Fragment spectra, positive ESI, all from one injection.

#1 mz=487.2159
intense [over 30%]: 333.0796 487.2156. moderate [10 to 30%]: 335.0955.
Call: C21H36NaO11+; most likely C21H36O11 as [M+Na]+. No structure assigned. Likely class: Fatty Acyls. Retention time: 4.1 min.
Structure candidates for C21H36O11 [M+Na]+, most likely first: C=CC(C)(CCC=C(C)CO)OC1OC(COC2OCC(O)C(O)C2O)C(O)C(O)C1O (10%) | C=CC(C)(CCC=C(C)CO)OC1OC(COC2OCC(O)(CO)C2O)C(O)C(O)C1O (5%) | something else (85%)
Assigned peaks: 333.0796: C11H18NaO10+ | 335.0955: C11H20NaO10+ | 487.2156: precursor

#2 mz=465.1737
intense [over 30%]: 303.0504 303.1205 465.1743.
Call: C21H30NaO10+; most likely C21H30O10 as [M+Na]+. No structure assigned. Retention time: 4.1 min.
Assigned peaks: 303.1205: C15H20NaO5+ | 465.1743: precursor

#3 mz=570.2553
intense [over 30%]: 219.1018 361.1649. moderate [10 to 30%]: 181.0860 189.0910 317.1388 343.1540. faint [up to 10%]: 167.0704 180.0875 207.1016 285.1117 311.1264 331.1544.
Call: C27H40NO12+; most likely C27H36O12 as [M+NH4]+. No structure assigned. Retention time: 4.4 min.
Assigned peaks: 167.0704: C9H11O3+ | 181.0860: C10H13O3+ | 189.0910: C12H13O2+ | 207.1016: C12H15O3+ | 219.1018: C13H15O3+ | 285.1117: C17H17O4+ | 317.1388: C18H21O5+ | 331.1544: C19H23O5+ | 343.1540: C20H23O5+ | 361.1649: C20H25O6+

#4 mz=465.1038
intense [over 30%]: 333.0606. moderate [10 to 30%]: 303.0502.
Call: Composition C21H21O12+; not identified further. Likely class: Flavonoids. Retention time: 4.8 min.
Assigned peaks: 303.0502: C15H11O7+ | 333.0606: C16H13O8+

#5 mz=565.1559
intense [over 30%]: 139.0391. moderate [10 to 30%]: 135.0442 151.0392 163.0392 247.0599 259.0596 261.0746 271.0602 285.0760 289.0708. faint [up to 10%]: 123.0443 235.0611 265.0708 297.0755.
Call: Ion formula probably C26H29O14+. Retention time: 3.5 min.
Assigned peaks: 123.0443: C7H7O2+ | 135.0442: C8H7O2+ | 139.0391: C7H7O3+ | 151.0392: C8H7O3+ | 163.0392: C9H7O3+ | 235.0611: C12H11O5+ | 247.0599: C13H11O5+ | 259.0596: C14H11O5+ | 265.0708: C13H13O6+ | 271.0602: C15H11O5+ | 285.0760: C16H13O5+ | 289.0708: C15H13O6+ | 297.0755: C17H13O5+

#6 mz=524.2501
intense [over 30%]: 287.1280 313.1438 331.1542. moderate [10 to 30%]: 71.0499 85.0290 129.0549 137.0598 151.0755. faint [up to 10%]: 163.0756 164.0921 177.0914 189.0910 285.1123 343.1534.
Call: Level 3: C26H34O10 | [M+NH4]+ | Icariside E4 or isomer | COc1cc(C2Oc3c(OC)cc(CCCO)cc3C2CO)ccc1OC1OC(C)C(O)C(O)C1O. Retention time: 4.8 min.
Assigned peaks: 71.0499: C4H7O+ | 85.0290: C4H5O2+ | 129.0549: C6H9O3+ | 137.0598: C8H9O2+ | 151.0755: C9H11O2+ | 163.0756: C10H11O2+ | 164.0921: C6H14NO4+ | 177.0914: C11H13O2+ | 287.1280: C17H19O4+ | 313.1438: C19H21O4+ | 331.1542: C19H23O5+ | 343.1534: C20H23O5+

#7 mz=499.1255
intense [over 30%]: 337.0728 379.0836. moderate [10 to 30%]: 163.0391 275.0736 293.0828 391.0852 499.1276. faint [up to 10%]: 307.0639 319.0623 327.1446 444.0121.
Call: No confident match or formula. Retention time: 3.4 min.

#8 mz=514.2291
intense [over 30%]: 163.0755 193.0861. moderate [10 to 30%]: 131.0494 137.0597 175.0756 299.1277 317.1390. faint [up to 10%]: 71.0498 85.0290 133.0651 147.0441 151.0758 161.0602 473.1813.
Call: C24H36NO11+; most likely C24H32O11 as [M+NH4]+. No structure assigned. Likely class: Lignan glycosides. Retention time: 3.9 min.
Assigned peaks: 71.0498: C4H7O+ | 85.0290: C4H5O2+ | 131.0494: C9H7O+ | 133.0651: C9H9O+ | 137.0597: C8H9O2+ | 147.0441: C9H7O2+ | 151.0758: C9H11O2+ | 163.0755: C10H11O2+ | 175.0756: C11H11O2+ | 193.0861: C11H13O3+ | 317.1390: C18H21O5+

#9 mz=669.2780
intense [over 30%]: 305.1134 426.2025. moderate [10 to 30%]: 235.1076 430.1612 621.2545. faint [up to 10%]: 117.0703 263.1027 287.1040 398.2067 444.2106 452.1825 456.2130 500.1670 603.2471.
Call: Formula only (level 4): C36H39F3N2O7, [M+H]+. Retention time: 4.5 min.
Assigned peaks: 235.1076: C12H15N2O3+ | 452.1825: C27H25F3NO2+ | 500.1670: C27H25F3NO5+ | 603.2471: C35H34F3N2O4+ (CH6O3 lost)

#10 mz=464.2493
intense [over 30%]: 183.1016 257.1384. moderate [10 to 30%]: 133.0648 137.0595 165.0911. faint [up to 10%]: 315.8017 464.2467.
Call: C21H38NO10+; most likely C21H34O10 as [M+NH4]+. No structure assigned. Retention time: 2.1 min.
Assigned peaks: 133.0648: C9H9O+ | 137.0595: C8H9O2+ | 165.0911: C10H13O2+ | 183.1016: C10H15O3+ | 257.1384: C13H21O5+ | 464.2467: precursor

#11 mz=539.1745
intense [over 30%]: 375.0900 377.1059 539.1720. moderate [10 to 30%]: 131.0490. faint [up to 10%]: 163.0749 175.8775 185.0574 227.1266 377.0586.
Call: C23H32NaO13+; most likely C23H32O13 as [M+Na]+. No structure assigned. Retention time: 4.3 min.
Assigned peaks: 131.0490: C9H7O+ | 163.0749: C10H11O2+ | 185.0574: C10H10NaO2+ | 227.1266: C10H20NaO4+ | 375.0900: C13H20NaO11+ | 377.1059: C13H22NaO11+ | 539.1720: precursor

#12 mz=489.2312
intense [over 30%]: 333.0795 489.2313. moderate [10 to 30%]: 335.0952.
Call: C21H38NaO11+; most likely C21H38O11 as [M+Na]+. No structure assigned. Likely class: Fatty Acyls. Retention time: 4.2 min.
Assigned peaks: 333.0795: C11H18NaO10+ | 335.0952: C11H20NaO10+ | 489.2313: precursor

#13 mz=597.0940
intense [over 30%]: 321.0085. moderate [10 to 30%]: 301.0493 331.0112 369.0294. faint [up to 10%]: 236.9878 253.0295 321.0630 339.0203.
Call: Unassigned. Retention time: 2.3 min.

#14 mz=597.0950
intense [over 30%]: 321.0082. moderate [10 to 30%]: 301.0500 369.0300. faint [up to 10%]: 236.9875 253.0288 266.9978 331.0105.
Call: No annotation. Retention time: 2.3 min.

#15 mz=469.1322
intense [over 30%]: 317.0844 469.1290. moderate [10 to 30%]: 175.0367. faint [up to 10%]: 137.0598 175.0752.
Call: No annotation. Retention time: 3.8 min.

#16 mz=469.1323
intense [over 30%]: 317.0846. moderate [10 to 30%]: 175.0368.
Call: C19H26NaO12+; most likely C19H26O12 as [M+Na]+. No structure assigned. Retention time: 3.8 min.
Structure candidates for C19H26O12 [M+Na]+, most likely first: Gaultherin, COC(=O)c1ccccc1OC1OC(COC2OCC(O)C(O)C2O)C(O)C(O)C1O (9%) | COc1ccc(C=O)c(OC2OC(COC3OCC(O)C(O)C3O)C(O)C(O)C2O)c1 (4%) | something else (87%)
Assigned peaks: 175.0368: C8H8NaO3+ | 317.0846: C11H18NaO9+

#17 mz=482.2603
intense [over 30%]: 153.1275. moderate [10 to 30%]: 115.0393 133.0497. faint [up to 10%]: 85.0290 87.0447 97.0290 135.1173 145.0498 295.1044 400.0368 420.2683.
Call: C21H40NO11+; most likely C21H36O11 as [M+NH4]+. No structure assigned. Retention time: 4.6 min.
Structure candidates for C21H36O11 [M+NH4]+, most likely first: C=CC1(C)CCC(C(C)(C)OC2OC(COC3OCC(O)(CO)C3O)C(O)C(O)C2O)O1 (13%) | CC1(C)C2CCC(O)(COC3OC(COC4OCC(O)(CO)C4O)C(O)C(O)C3O)C1C2 (4%) | CC1(C)OC2(C)CCC1CC2OC1OC(COC2OCC(O)(CO)C2O)C(O)C(O)C1O (4%) | Linalool oxide D 3-[apiosyl-(1->6)-glucoside], C=CC1(C)CCC(OC2OC(COC3OCC(O)(CO)C3O)C(O)C(O)C2O)C(C)(C)O1 (4%) | something else (75%)
Assigned peaks: 97.0290: C5H5O2+ | 115.0393: C5H7O3+ | 133.0497: C5H9O4+ | 135.1173: C10H15+ | 153.1275: C10H17O+

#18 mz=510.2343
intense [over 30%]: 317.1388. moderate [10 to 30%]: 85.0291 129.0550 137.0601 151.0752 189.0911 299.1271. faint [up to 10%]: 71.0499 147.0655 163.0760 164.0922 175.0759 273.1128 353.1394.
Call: Massonianoside B, COc1cc(C2Oc3c(O)cc(CCCO)cc3C2CO)ccc1OC1OC(C)C(O)C(O)C1O or a close isomer (C25H32O10, [M+NH4]+). Retention time: 4.2 min.
Structure candidates for C25H32O10 [M+NH4]+, most likely first: Massonianoside B, COc1cc(C2Oc3c(O)cc(CCCO)cc3C2CO)ccc1OC1OC(C)C(O)C(O)C1O (43%) | COc1cc(C2Oc3c(O)cc(CCCO)cc3C2COC2OC(C)C(O)C(O)C2O)ccc1O (6%) | something else (51%)
Assigned peaks: 71.0499: C4H7O+ | 85.0291: C4H5O2+ | 129.0550: C6H9O3+ | 137.0601: C8H9O2+ | 147.0655: C6H11O4+ | 151.0752: C9H11O2+ | 163.0760: C10H11O2+ | 164.0922: C6H14NO4+ | 175.0759: C11H11O2+ | 189.0911: C12H13O2+ | 273.1128: C16H17O4+ | 299.1271: C18H19O4+ | 317.1388: C18H21O5+

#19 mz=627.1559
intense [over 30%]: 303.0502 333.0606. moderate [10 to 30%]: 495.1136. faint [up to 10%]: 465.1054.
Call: C27H31O17+; most likely C27H30O17 as [M+H]+. No structure assigned. Likely class: Flavonoids. Retention time: 4.0 min.
Assigned peaks: 303.0502: C15H11O7+ | 333.0606: C16H13O8+ | 465.1054: C21H21O12+ | 495.1136: C22H23O13+

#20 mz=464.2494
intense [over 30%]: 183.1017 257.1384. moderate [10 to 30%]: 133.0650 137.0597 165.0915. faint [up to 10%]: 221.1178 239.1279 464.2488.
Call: C21H38NO10+; most likely C21H34O10 as [M+NH4]+. No structure assigned. Retention time: 2.1 min.
Assigned peaks: 133.0650: C9H9O+ | 137.0597: C8H9O2+ | 165.0915: C10H13O2+ | 183.1017: C10H15O3+ | 221.1178: C13H17O3+ | 239.1279: C13H19O4+ | 257.1384: C13H21O5+ | 464.2488: precursor

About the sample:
Organism: Juniperus communis
Acquired on: Orbitrap Fusion
Run details: material: leaf; setting: botanical garden, adult live plants
Data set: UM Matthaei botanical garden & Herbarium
